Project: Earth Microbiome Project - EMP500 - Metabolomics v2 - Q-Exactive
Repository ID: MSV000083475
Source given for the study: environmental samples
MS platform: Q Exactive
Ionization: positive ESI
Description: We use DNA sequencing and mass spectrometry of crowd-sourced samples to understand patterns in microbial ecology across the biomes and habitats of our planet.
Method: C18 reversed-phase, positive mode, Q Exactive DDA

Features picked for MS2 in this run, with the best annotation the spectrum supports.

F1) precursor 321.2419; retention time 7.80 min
strong (>30%): 95.0854 [C7H11+]
medium (5-30%): 67.0545 [C5H7+] 81.0699 [C6H9+] 83.0854 [C6H11+] 93.0694 [C7H9+] 107.0855 [C8H11+] 109.1012 [C8H13+] 111.1167 [C8H15+] 123.1164 [C9H15+] 131.0853 [C10H11+] 145.1008 [C11H13+] 147.1172 [C11H15+] 191.1064 [C12H15O2+] 207.2103 [C15H27+] 303.2325 [C20H31O2+ (loss of H2O)] 321.2447 [C20H33O3+ (precursor)]
weak (<5%): 91.8657 97.1010 [C7H13+] 135.1157 [C10H15+] 137.1323 [C10H17+] 149.1319 [C11H17+] 177.0900 [C11H13O2+]
Result: Composition C20H33O3+; not identified further.
Ranked candidates for C20H32O3 [M+H]+: CC(C)CCCC(C)C1CCC2C3=CC(=O)OC3(O)CCC21C (in silico): 7%; CCC(C)CC(C)CC(C)C=C(C)c1oc(=O)c(C)c(O)c1C: 3%; none of these: 90%

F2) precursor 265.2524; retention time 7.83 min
strong (>30%): 69.0701 [C5H9+] 81.0699 [C6H9+] 83.0856 [C6H11+] 95.0855 [C7H11+] 97.0647 [C6H9O+] 97.1011 [C7H13+] 121.1010 [C9H13+] 135.1167 [C10H15+] 247.2421 [C18H31+ (loss of H2O)] 265.2522 [C18H33O+ (precursor)]
medium (5-30%): 55.0546 [C4H7+] 57.0703 [C4H9+] 67.0545 [C5H7+] 71.0857 [C5H11+] 93.0698 [C7H9+] 107.0854 [C8H11+] 109.1010 [C8H13+] 111.0803 [C7H11O+] 111.1167 [C8H15+] 123.1164 [C9H15+] 149.1322 [C11H17+] 163.1480 [C12H19+]
Result: Composition C18H33O+; not identified further. Likely class: Fatty Acyls.

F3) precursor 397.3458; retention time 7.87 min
strong (>30%): 199.1473 [C15H19+] 211.1479 [C16H19+] 213.1636 [C16H21+] 379.3361 [C28H43+ (loss of H2O)] 397.3481 [C28H45O+ (precursor)]
medium (5-30%): 57.0703 [C4H9+] 69.0702 [C5H9+] 81.0699 [C6H9+] 83.0855 [C6H11+] 95.0855 [C7H11+] 97.1009 [C7H13+] 109.1012 [C8H13+] 145.1010 [C11H13+] 157.1008 [C12H13+] 159.1164 [C12H15+] 171.1167 [C13H15+] 183.1164 [C14H15+] 185.1324 [C14H17+] 197.1322 [C15H17+] 225.1631 [C17H21+] 239.1791 [C18H23+] 253.1942 [C19H25+]
Result: Composition C28H45O+; not identified further. Likely class: Steroids and steroid derivatives.

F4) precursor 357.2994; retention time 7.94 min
strong (>30%): 57.0703 [C4H9+] 67.0545 [C5H7+] 69.0701 [C5H9+] 81.0699 [C6H9+] 83.0855 [C6H11+] 93.0699 [C7H9+] 95.0853 [C7H11+] 97.1011 [C7H13+] 107.0852 [C8H11+] 109.1011 [C8H13+] 121.1010 [C9H13+] 135.1166 [C10H15+] 149.1323 [C11H17+] 247.2416 [C18H31+] 265.2524 [C18H33O+ (loss of C3H8O3)] 339.2899 [C21H39O3+ (loss of H2O)]
medium (5-30%): 55.0546 [C4H7+] 71.0857 [C5H11+] 97.0646 [C6H9O+] 111.1168 [C8H15+] 123.1167 [C9H15+] 163.1472 [C12H19+]
Result: Lipid MG 18:1 (C21H40O4, [M+H]+); chains and positions are not fixed.

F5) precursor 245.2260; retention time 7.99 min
strong (>30%): 133.1010 [C10H13+] 245.2261 [C18H29+ (precursor)]
medium (5-30%): 57.0704 [C4H9+] 67.0545 [C5H7+] 79.0543 [C6H7+] 81.0699 [C6H9+] 91.0542 [C7H7+] 93.0698 [C7H9+] 95.0854 [C7H11+] 105.0698 [C8H9+] 107.0855 [C8H11+] 109.1010 [C8H13+] 119.0854 [C9H11+] 121.1010 [C9H13+] 123.1167 [C9H15+] 135.1163 [C10H15+] 147.1166 [C11H15+ (loss of C7H14)] 149.1323 [C11H17+ (loss of C7H12)] 161.1323 [C12H17+ (loss of C6H12)] 163.1481 [C12H19+ (loss of C6H10)] 175.1480 [C13H19+ (loss of C5H10)] 189.1634 [C14H21+ (loss of C4H8)]
Result: Composition C18H29+; not identified further.

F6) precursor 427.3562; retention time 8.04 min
strong (>30%): 427.3566 [C29H47O2+ (precursor)]
medium (5-30%): 57.0703 [C4H9+] 69.0701 [C5H9+] 71.0857 [C5H11+] 81.0699 [C6H9+] 83.0855 [C6H11+] 85.1012 [C6H13+] 95.0856 [C7H11+] 97.1009 [C7H13+] 99.0440 [C5H7O2+] 99.0803 [C6H11O+] 121.0647 [C8H9O+] 145.1009 [C11H13+] 159.0802 [C11H11O+] 175.1115 [C12H15O+] 201.1269 [C14H17O+] 215.1428 [C15H19O+] 227.1431 [C16H19O+] 233.1537 [C15H21O2+] 245.1532 [C16H21O2+] 287.2000 [C19H27O2+] 409.3455 [C29H45O+ (loss of H2O)]
Result: Composition C29H47O2+; not identified further. Likely class: Steroids and steroid derivatives.

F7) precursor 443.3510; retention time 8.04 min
strong (>30%): 69.0701 [C5H9+] 81.0698 [C6H9+] 83.0856 [C6H11+] 95.0853 [C7H11+] 109.1011 [C8H13+] 145.1010 [C11H13+] 221.2263 407.3294 [C29H43O+ (loss of 2 H2O)] 425.3407 [C29H45O2+ (loss of H2O)] 443.3518 [C29H47O3+ (precursor)]
medium (5-30%): 57.0704 [C4H9+] 71.0856 [C5H11+] 85.1011 97.1011 [C7H13+] 107.0853 [C8H11+] 119.0854 [C9H11+] 157.1010 [C12H13+] 173.0957 [C12H13O+] 197.1319 285.1845 343.2995 397.3452
Result: Level 3: related to the [M+H-H2O]+ ion of cholestan-6-oxo-3,5-diol (LMST01010126), CC(C)CCCC(C)C1CCC2C3CC(=O)C4(O)CC(O)CCC4(C)C3CCC12C, with +C2H2O (+42.0106 Da). Ion formula C29H47O3+. The link is tentative.

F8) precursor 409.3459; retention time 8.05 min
strong (>30%): 83.0855 [C6H11+] 409.3467 [C29H45O+ (precursor)]
medium (5-30%): 55.0547 [C4H7+] 57.0702 [C4H9+] 69.0701 [C5H9+] 81.0699 [C6H9+] 95.0856 [C7H11+] 97.1012 [C7H13+] 109.1012 [C8H13+] 157.1007 [C12H13+] 185.1322 [C14H17+] 197.1323 [C15H17+] 209.1322 [C16H17+] 211.1476 [C16H19+] 213.1630 [C16H21+] 251.1793 [C19H23+] 253.1950 [C19H25+] 269.1890 [C19H25O+] 293.2261 [C22H29+] 307.2417 [C23H31+] 311.2373 [C22H31O+ (loss of C7H14)] 391.3333
Result: Composition C29H45O+; not identified further.

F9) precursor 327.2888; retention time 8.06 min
strong (>30%): 57.0703 [C4H9+] 71.0858 [C5H11+] 95.0854 [C7H11+] 327.2891 [C20H39O3+ (precursor)]
medium (5-30%): 57.0339 [C3H5O+] 67.0543 [C5H7+] 69.0701 [C5H9+] 81.0700 [C6H9+] 83.0856 [C6H11+] 85.1011 [C6H13+] 97.1011 [C7H13+] 109.1011 [C8H13+] 123.1163 [C9H15+] 137.1323 [C10H17+]
Result: Composition C20H39O3+; not identified further.

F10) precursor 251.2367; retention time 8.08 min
strong (>30%): 69.0701 [C5H9+] 81.0699 [C6H9+] 83.0855 [C6H11+] 95.0855 [C7H11+] 97.1011 [C7H13+] 109.1011 [C8H13+] 121.1007 [C9H13+] 135.1166 [C10H15+] 149.1324 [C11H17+] 233.2265 [C17H29+ (loss of H2O)] 251.2363 [C17H31O+ (precursor)]
medium (5-30%): 55.0546 [C4H7+] 57.0703 [C4H9+] 67.0545 [C5H7+] 71.0857 [C5H11+] 79.0542 [C6H7+] 93.0700 [C7H9+] 107.0853 [C8H11+] 111.1166 [C8H15+] 123.1170 [C9H15+] 137.1323 [C10H17+] 163.1480 [C12H19+ (loss of C5H12O)]
Result: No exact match. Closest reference: FA 18:1 ([M+H-H2O]+ 265.2526), shifted by -14.0157 (-CH2). That gives C17H31O+.

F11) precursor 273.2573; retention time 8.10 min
strong (>30%): 121.1008 [C9H13+] 273.2571 [C20H33+ (precursor)]
medium (5-30%): 69.0701 [C5H9+] 81.0700 [C6H9+] 91.0542 [C7H7+] 93.0699 [C7H9+] 95.0853 [C7H11+] 105.0698 [C8H9+] 107.0855 [C8H11+] 109.1012 [C8H13+] 119.0853 [C9H11+] 123.1166 [C9H15+] 133.1010 [C10H13+] 135.1167 [C10H15+] 147.1168 [C11H15+] 149.1322 [C11H17+] 161.1320 [C12H17+] 163.1477 [C12H19+] 175.1479 [C13H19+ (loss of C7H14)] 177.1633 [C13H21+ (loss of C7H12)] 189.1634 [C14H21+ (loss of C6H12)] 217.1955 [C16H25+ (loss of C4H8)]
Result: Composition C20H33+; not identified further.

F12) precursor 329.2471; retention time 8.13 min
strong (>30%): 329.2470 [C22H33O2+ (precursor)]
medium (5-30%): 55.0547 [C4H7+] 69.0701 [C5H9+] 83.0856 [C6H11+] 93.0697 [C7H9+] 107.0855 [C8H11+] 121.1010 [C9H13+] 149.1325 [C11H17+]
weak (<5%): 57.0702 [C4H9+] 71.0857 [C5H11+] 81.0700 [C6H9+] 95.0853 [C7H11+] 97.1009 [C7H13+] 109.1009 [C8H13+] 119.0853 [C9H11+] 131.0852 [C10H11+] 133.1008 [C10H13+] 145.1008 [C11H13+] 147.1161 [C11H15+] 185.1327 [C14H17+] 189.0903 [C12H13O2+] 199.1472 [C15H19+]
Result: Composition C22H33O2+; not identified further.

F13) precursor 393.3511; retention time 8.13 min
strong (>30%): 157.1010 [C12H13+] 159.1166 [C12H15+] 393.3511 [C29H45+ (precursor)]
medium (5-30%): 57.0703 [C4H9+] 69.0701 [C5H9+] 81.0699 [C6H9+] 83.0856 [C6H11+] 95.0854 [C7H11+] 109.1010 [C8H13+] 123.1167 [C9H15+]
weak (<5%): 55.0546 [C4H7+] 71.0857 85.1010 97.1012 [C7H13+] 111.1165 [C8H15+] 137.1321 171.1166 [C13H15+] 183.1164 [C14H15+] 185.1320 197.1318 [C15H17+] 211.1472 [C16H19+] 225.1635
Result: Composition C29H45+; not identified further. This ion alone may not settle the call.

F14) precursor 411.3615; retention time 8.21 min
strong (>30%): 157.1010 [C12H13+] 199.1479 [C15H19+] 211.1477 [C16H19+] 213.1632 [C16H21+] 225.1632 [C17H21+] 393.3507 [C29H45+ (loss of H2O)] 411.3614 [C29H47O+ (precursor)]
medium (5-30%): 57.0703 [C4H9+] 69.0701 [C5H9+] 71.0857 [C5H11+] 81.0699 [C6H9+] 83.0854 [C6H11+] 85.1010 [C6H13+] 95.0854 [C7H11+] 97.1011 [C7H13+] 145.1010 [C11H13+] 159.1169 [C12H15+] 183.1167 [C14H15+] 185.1323 [C14H17+] 197.1326 [C15H17+] 239.1794 [C18H23+] 253.1947 [C19H25+]
Result: Composition C29H47O+; not identified further. Likely class: Steroids and steroid derivatives.

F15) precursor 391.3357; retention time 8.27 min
strong (>30%): 157.1011 [C12H13+] 391.3347 [C29H43+ (precursor)]
medium (5-30%): 57.0702 [C4H9+] 69.0701 [C5H9+] 71.0857 [C5H11+] 83.0855 [C6H11+] 97.1013 [C7H13+] 155.0853 [C12H11+] 183.1166 [C14H15+] 195.1165 [C15H15+] 197.1319 [C15H17+] 209.1322 [C16H17+] 211.1479 [C16H19+] 223.1476 [C17H19+] 237.1639 [C18H21+] 250.1709 [C19H22+•] 251.1797 [C19H23+] 263.1785 [C20H23+] 279.2096 [C21H27+] 376.3120 [C28H40+•]
weak (<5%): 85.1010 [C6H13+] 111.1164 [C8H15+]
Result: Best ion formula, uncertain: C29H43+.

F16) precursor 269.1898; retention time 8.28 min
strong (>30%): 269.1895 [C19H25O+ (precursor)]
medium (5-30%): 145.1004 [C11H13+] 195.1166 [C15H15+ (loss of C4H10O)] 199.1478 [C15H19+ (loss of C4H6O)] 211.1475 [C16H19+ (loss of C3H6O)] 251.1789 [C19H23+ (loss of H2O)]
weak (<5%): 81.0701 [C6H9+] 95.0854 [C7H11+] 107.0849 [C8H11+] 119.0855 [C9H11+] 131.0854 [C10H11+] 133.1006 [C10H13+] 143.0853 [C11H11+] 147.1165 [C11H15+] 157.1007 [C12H13+] 159.1164 [C12H15+] 171.1176 185.1319 [C14H17+ (loss of C5H8O)] 209.1313 [C16H17+ (loss of C3H8O)] 225.1633 [C17H21+ (loss of C2H4O)] 227.1796 [C17H23+ (loss of C2H2O)] 241.1969
Result: Composition C19H25O+; not identified further.
Ranked candidates: CC12CCC(O)CC1=CCC1=C2CCC2(C)C(=O)CCC12 as [M+H-H2O]+: 14%; CC12CCC3C(C=CC4=CC=CCC43C)C1CCC2=O as [M+H]+: 13%; none of these: 73%

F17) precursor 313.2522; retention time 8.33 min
strong (>30%): 83.0855 [C6H11+]
medium (5-30%): 55.0546 [C4H7+] 57.0703 [C4H9+] 69.0701 [C5H9+] 71.0856 [C5H11+] 81.0699 [C6H9+] 95.0853 [C7H11+] 97.1010 [C7H13+] 173.0958 [C12H13O+]
weak (<5%): 55.0569 109.1012 133.0996 145.0648 145.1007 147.0803 [C10H11O+] 201.1274 215.1424 229.1585 [C16H21O+ (loss of C6H12)] 313.2483
Result: Composition C22H33O+; not identified further.

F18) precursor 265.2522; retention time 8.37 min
strong (>30%): 69.0701 [C5H9+] 81.0699 [C6H9+] 83.0855 [C6H11+] 95.0854 [C7H11+] 97.1010 [C7H13+] 109.1010 [C8H13+] 121.1009 [C9H13+] 135.1165 [C10H15+] 247.2416 [C18H31+ (loss of H2O)] 265.2521 [C18H33O+ (precursor)]
medium (5-30%): 55.0546 [C4H7+] 57.0703 [C4H9+] 67.0544 [C5H7+] 71.0856 [C5H11+] 93.0698 [C7H9+] 97.0646 [C6H9O+] 107.0853 [C8H11+] 111.1166 [C8H15+] 123.1165 [C9H15+] 149.1322 [C11H17+] 163.1477 [C12H19+] 177.1634 [C13H21+ (loss of C5H12O)]
Result: Composition C18H33O+; not identified further. Likely class: Fatty Acyls.

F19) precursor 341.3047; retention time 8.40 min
strong (>30%): 57.0702 [C4H9+] 71.0857 [C5H11+] 85.1012 [C6H13+] 341.3052 [C21H41O3+ (precursor)]
medium (5-30%): 55.0546 [C4H7+] 57.0339 [C3H5O+] 67.0545 [C5H7+] 69.0700 [C5H9+] 81.0701 [C6H9+] 83.0856 [C6H11+] 95.0854 [C7H11+] 97.1011 [C7H13+] 109.1011 [C8H13+] 123.1163 [C9H15+] 137.1320 [C10H17+] 285.2800
weak (<5%): 89.0595 91.8686 107.0848 [C8H11+] 127.1152 198.1063 204.1269
Result: Composition C21H41O3+; not identified further. Likely class: Glycerolipids.

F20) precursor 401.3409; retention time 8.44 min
strong (>30%): 383.3300 [C27H43O+ (loss of H2O)]
medium (5-30%): 69.0700 [C5H9+] 71.0858 [C5H11+] 81.0699 [C6H9+] 83.0853 [C6H11+] 95.0853 [C7H11+] 97.0646 [C6H9O+] 105.0698 [C8H9+] 109.1011 [C8H13+] 119.0854 [C9H11+] 121.1007 [C9H13+] 131.0848 [C10H11+] 133.1009 [C10H13+] 157.1009 [C12H13+] 159.1164 [C12H15+] 163.1115 [C11H15O+] 211.1472 [C16H19+] 275.2364 [C19H31O+] 289.2510 365.3196 [C27H41+ (loss of 2 H2O)] 401.3410 [C27H45O2+ (precursor)]
weak (<5%): 57.0702 [C4H9+]
Result: Composition C27H45O2+; not identified further. Likely class: Steroids and steroid derivatives.

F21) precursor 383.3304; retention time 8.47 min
strong (>30%): 383.3299 [C27H43O+ (precursor)]
medium (5-30%): 69.0701 [C5H9+] 81.0699 [C6H9+] 83.0856 [C6H11+] 95.0854 [C7H11+] 97.1008 [C7H13+] 105.0696 [C8H9+] 107.0854 [C8H11+] 109.1011 [C8H13+] 119.0854 [C9H11+] 121.1009 [C9H13+] 131.0852 [C10H11+] 133.1011 [C10H13+] 135.1164 [C10H15+] 147.1164 [C11H15+] 157.1008 [C12H13+] 159.1165 [C12H15+] 163.1113 [C11H15O+] 253.1946 [C19H25+] 275.2366 [C19H31O+] 289.2519 [C20H33O+ (loss of C7H10)] 365.3200 [C27H41+ (loss of H2O)]
Result: Composition C27H43O+; not identified further. Likely class: Steroids and steroid derivatives.

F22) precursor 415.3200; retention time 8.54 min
strong (>30%): 57.0703 [C4H9+] 69.0701 [C5H9+] 71.0857 [C5H11+] 81.0699 [C6H9+] 83.0855 [C6H11+] 93.0697 [C7H9+] 95.0854 [C7H11+] 105.0697 [C8H9+] 107.0854 [C8H11+] 109.1009 [C8H13+] 119.0853 [C9H11+] 133.1009 [C10H13+] 145.1009 [C11H13+] 147.0802 [C10H11O+] 161.0961 [C11H13O+] 173.0958 [C12H13O+] 191.1063 287.2364 369.3150 379.2991 [C27H39O+ (loss of 2 H2O)] 397.3088 [C27H41O2+ (loss of H2O)] 415.3193 [C27H43O3+ (precursor)]
Result: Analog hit: cholestan-6-oxo-3,5-diol (LMST01010126) | CC(C)CCCC(C)C1CCC2C3CC(=O)C4(O)CC(O)CCC4(C)C3CCC12C | [M+H-H2O]+ | delta +13.9793 | +O -H2. That gives C27H43O3+. The scaffold is a hypothesis.

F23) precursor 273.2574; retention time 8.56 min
strong (>30%): 273.2572 [C20H33+ (precursor)]
medium (5-30%): 57.0702 [C4H9+] 67.0544 [C5H7+] 79.0543 [C6H7+] 81.0699 [C6H9+] 91.0542 [C7H7+] 93.0696 [C7H9+] 95.0854 [C7H11+] 105.0698 [C8H9+] 107.0855 [C8H11+] 109.1008 [C8H13+] 119.0853 [C9H11+] 121.1011 [C9H13+] 133.1010 [C10H13+] 135.1167 [C10H15+] 147.1165 [C11H15+] 161.1322 [C12H17+] 175.1482 [C13H19+ (loss of C7H14)] 177.1634 [C13H21+ (loss of C7H12)] 189.1642 [C14H21+ (loss of C6H12)] 191.1788 [C14H23+ (loss of C6H10)] 203.1797 [C15H23+ (loss of C5H10)]
Result: Composition C20H33+; not identified further.

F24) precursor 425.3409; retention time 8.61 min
strong (>30%): 425.3415 [C29H45O2+ (precursor)]
medium (5-30%): 57.0703 [C4H9+] 69.0700 [C5H9+] 81.0701 [C6H9+] 83.0854 [C6H11+] 85.1012 [C6H13+] 95.0854 [C7H11+] 107.0853 [C8H11+] 109.1010 [C8H13+] 123.1164 [C9H15+] 133.1015 [C10H13+] 135.0439 [C8H7O2+] 144.0806 145.1006 [C11H13+] 159.1164 [C12H15+] 161.0957 [C11H13O+] 173.0960 [C12H13O+] 175.1121 [C12H15O+] 189.0907 [C12H13O2+] 191.1064 [C12H15O2+] 267.1744 [C19H23O+] 407.3317 [C29H43O+ (loss of H2O)]
Result: Composition C29H45O2+; not identified further. Likely class: Steroids and steroid derivatives.

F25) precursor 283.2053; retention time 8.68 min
strong (>30%): 283.2050 [C20H27O+ (precursor)]
medium (5-30%): 171.0803 [C12H11O+] 175.1117 [C12H15O+] 199.1118 [C14H15O+ (loss of C6H12)] 213.1269 [C15H17O+ (loss of C5H10)] 240.1502 [C17H20O+•] 241.1582 [C17H21O+ (loss of C3H6)]
weak (<5%): 68.0647 124.8590 189.1275 [C13H17O+ (loss of C7H10)] 227.1416
Result: Composition C20H27O+; not identified further.
